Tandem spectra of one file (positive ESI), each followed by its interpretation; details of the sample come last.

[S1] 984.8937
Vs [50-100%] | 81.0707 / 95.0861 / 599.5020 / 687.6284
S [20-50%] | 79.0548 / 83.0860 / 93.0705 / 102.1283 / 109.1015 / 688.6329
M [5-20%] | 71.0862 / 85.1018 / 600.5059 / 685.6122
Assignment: Ion formula C63H118NO6+; adduct and structure open. (p = 1.00). Elutes at 17.4 min.
Peaks:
71.0862 C5H11+
79.0548 C6H7+
81.0707 C6H9+
83.0860 C6H11+
85.1018 C6H13+
93.0705 C7H9+
95.0861 C7H11+
109.1015 C8H13+
599.5020 C39H67O4+
685.6122 C45H81O4+
687.6284 C45H83O4+

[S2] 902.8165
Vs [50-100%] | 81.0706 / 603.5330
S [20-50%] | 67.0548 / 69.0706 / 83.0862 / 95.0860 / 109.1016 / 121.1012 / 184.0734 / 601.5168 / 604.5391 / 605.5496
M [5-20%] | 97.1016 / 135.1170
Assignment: Ion formula C57H108NO6+; adduct and structure open. (p = 1.00). Elutes at 17.5 min.
Peaks:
67.0548 C5H7+
69.0706 C5H9+
81.0706 C6H9+
83.0862 C6H11+
95.0860 C7H11+
97.1016 C7H13+
109.1016 C8H13+
121.1012 C9H13+
135.1170 C10H15+
603.5330 C39H71O4+
605.5496 C39H73O4+

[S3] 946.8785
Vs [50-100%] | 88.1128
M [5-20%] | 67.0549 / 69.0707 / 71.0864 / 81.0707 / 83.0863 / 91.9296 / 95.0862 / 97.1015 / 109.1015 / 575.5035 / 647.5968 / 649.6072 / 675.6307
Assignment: Ion formula C60H116NO6+; adduct and structure open. (p = 0.95). Elutes at 17.5 min.
Peaks:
67.0549 C5H7+
69.0707 C5H9+
71.0864 C5H11+
81.0707 C6H9+
83.0863 C6H11+
95.0862 C7H11+
97.1015 C7H13+
109.1015 C8H13+
575.5035 C37H67O4+
647.5968 C42H79O4+
675.6307 C44H83O4+

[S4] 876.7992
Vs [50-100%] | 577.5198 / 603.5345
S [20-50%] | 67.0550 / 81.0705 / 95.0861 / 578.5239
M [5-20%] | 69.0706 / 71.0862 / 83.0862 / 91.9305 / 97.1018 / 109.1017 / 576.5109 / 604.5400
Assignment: Lipid: TG 52:2 (C55H102O6, [M+NH4]+). Elutes at 17.5 min.
Peaks:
67.0550 C5H7+
69.0706 C5H9+
71.0862 C5H11+
81.0705 C6H9+
83.0862 C6H11+
95.0861 C7H11+
97.1018 C7H13+
109.1017 C8H13+
576.5109 C37H68O4+•
577.5198 C37H69O4+
603.5345 C39H71O4+

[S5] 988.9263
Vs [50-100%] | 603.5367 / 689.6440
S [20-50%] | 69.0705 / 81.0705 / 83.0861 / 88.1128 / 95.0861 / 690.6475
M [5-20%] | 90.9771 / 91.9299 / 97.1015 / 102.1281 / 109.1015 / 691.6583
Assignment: Ion formula C63H122NO6+; adduct and structure open. Class: Glycerolipids. (p = 0.99). Elutes at 17.9 min.
Peaks:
69.0705 C5H9+
81.0705 C6H9+
83.0861 C6H11+
95.0861 C7H11+
97.1015 C7H13+
109.1015 C8H13+
603.5367 C39H71O4+
689.6440 C45H85O4+
691.6583 C45H87O4+

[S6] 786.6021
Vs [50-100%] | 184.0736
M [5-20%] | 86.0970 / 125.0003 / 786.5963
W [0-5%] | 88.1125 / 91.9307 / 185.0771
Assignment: [M+H]+ of PC 36:2, C44H84NO8P (rule-based lipid annotation). Elutes at 18.3 min.
Peaks:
86.0970 C5H12N+
88.1125 C5H14N+
125.0003 C2H6O4P+
786.5963 C44H85NO8P+ (precursor)

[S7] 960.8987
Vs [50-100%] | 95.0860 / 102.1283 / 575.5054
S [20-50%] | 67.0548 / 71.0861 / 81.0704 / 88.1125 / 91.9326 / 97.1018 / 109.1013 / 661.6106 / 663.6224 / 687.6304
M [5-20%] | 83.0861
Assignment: Ion formula C61H118NO6+; adduct and structure open. (p = 0.97). Elutes at 17.7 min.
Peaks:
67.0548 C5H7+
71.0861 C5H11+
81.0704 C6H9+
83.0861 C6H11+
95.0860 C7H11+
97.1018 C7H13+
109.1013 C8H13+
575.5054 C37H67O4+
687.6304 C45H83O4+

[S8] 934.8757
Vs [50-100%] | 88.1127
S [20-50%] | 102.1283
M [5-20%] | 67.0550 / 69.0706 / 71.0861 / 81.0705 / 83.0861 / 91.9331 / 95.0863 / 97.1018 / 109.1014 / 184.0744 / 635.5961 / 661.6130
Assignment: Ion formula C59H116NO6+; adduct and structure open. (p = 0.93). Elutes at 17.6 min.
Peaks:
67.0550 C5H7+
69.0706 C5H9+
71.0861 C5H11+
81.0705 C6H9+
83.0861 C6H11+
95.0863 C7H11+
97.1018 C7H13+
109.1014 C8H13+
635.5961 C41H79O4+
661.6130 C43H81O4+

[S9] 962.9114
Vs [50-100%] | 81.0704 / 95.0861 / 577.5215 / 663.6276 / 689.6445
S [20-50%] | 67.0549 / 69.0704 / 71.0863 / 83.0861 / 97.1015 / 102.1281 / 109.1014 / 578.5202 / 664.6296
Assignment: Ion formula C61H120NO6+; adduct and structure open. (p = 0.99). Elutes at 17.9 min.
Peaks:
67.0549 C5H7+
69.0704 C5H9+
71.0863 C5H11+
81.0704 C6H9+
83.0861 C6H11+
95.0861 C7H11+
97.1015 C7H13+
109.1014 C8H13+
577.5215 C37H69O4+
578.5202 C36H68NO4+
663.6276 C43H83O4+
689.6445 C45H85O4+

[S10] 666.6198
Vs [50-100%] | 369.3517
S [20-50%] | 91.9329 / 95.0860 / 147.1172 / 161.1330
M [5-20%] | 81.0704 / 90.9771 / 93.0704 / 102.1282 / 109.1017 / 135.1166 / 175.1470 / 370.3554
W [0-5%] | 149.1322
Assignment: Ion formula C45H80NO2+; adduct and structure open. (p = 1.00). Elutes at 18.4 min.
Peaks:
81.0704 C6H9+
93.0704 C7H9+
95.0860 C7H11+
109.1017 C8H13+
135.1166 C10H15+
147.1172 C11H15+
149.1322 C11H17+
161.1330 C12H17+
369.3517 C27H45+

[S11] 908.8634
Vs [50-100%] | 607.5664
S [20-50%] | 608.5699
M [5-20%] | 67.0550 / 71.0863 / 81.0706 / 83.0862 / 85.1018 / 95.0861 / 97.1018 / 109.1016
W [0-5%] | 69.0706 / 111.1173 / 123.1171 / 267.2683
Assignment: [M+NH4]+ of TG 54:0, C57H110O6 (rule-based lipid annotation). Only the total of carbons and double bonds is known. Elutes at 17.6 min.
Peaks:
67.0550 C5H7+
69.0706 C5H9+
71.0863 C5H11+
81.0706 C6H9+
83.0862 C6H11+
85.1018 C6H13+
95.0861 C7H11+
97.1018 C7H13+
109.1016 C8H13+
123.1171 C9H15+
607.5664 C39H75O4+

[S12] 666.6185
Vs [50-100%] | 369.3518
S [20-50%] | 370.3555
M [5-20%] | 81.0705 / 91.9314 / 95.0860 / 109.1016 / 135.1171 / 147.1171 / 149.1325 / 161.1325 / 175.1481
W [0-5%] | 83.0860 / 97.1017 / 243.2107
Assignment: Fragments are those of a cholesteryl ester. Mass fits CE 18:2, C45H76O2, as [M+NH4]+. Double-bond position and branching are not determined. Elutes at 17.5 min.
Peaks:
81.0705 C6H9+
83.0860 C6H11+
95.0860 C7H11+
97.1017 C7H13+
109.1016 C8H13+
135.1171 C10H15+
147.1171 C11H15+
149.1325 C11H17+
161.1325 C12H17+
175.1481 C13H19+
243.2107 C18H27+
369.3518 C27H45+

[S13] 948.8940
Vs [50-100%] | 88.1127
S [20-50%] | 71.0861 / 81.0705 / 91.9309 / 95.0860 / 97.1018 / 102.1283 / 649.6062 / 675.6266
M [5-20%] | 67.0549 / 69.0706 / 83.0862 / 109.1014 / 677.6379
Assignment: Ion formula C60H118NO6+; adduct and structure open. (p = 0.99). Elutes at 17.8 min.
Peaks:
67.0549 C5H7+
69.0706 C5H9+
71.0861 C5H11+
81.0705 C6H9+
83.0862 C6H11+
95.0860 C7H11+
97.1018 C7H13+
109.1014 C8H13+
675.6266 C44H83O4+

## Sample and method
Species: Homo sapiens
Instrument: Q-Exactive
Preparation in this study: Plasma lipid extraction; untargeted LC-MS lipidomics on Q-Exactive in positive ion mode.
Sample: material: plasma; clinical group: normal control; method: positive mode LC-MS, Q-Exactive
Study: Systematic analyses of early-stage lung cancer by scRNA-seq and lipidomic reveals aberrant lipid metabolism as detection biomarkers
